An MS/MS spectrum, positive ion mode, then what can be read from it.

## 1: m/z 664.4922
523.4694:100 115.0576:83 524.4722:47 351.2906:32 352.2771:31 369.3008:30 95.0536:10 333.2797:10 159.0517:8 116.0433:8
PE 30:0, C35H70NO8P, [M+H]+; phosphatidylethanolamine by its class-specific fragments. Retention time: 370 s.
Peak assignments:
m/z 369.3008 C22H41O4+
m/z 351.2906 C22H39O3+
m/z 333.2797 C22H37O2+

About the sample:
Source: Staphylococcus sp.
Acquired on: impact HD
Study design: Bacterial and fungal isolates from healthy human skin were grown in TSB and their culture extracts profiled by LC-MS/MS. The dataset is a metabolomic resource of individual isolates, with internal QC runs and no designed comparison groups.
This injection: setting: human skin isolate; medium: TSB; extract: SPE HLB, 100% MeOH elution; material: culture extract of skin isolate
Title: Human Skin Microbiome Isolates
Keywords: Microorganisms, Human skin, Skin isolates, Skin microbiome
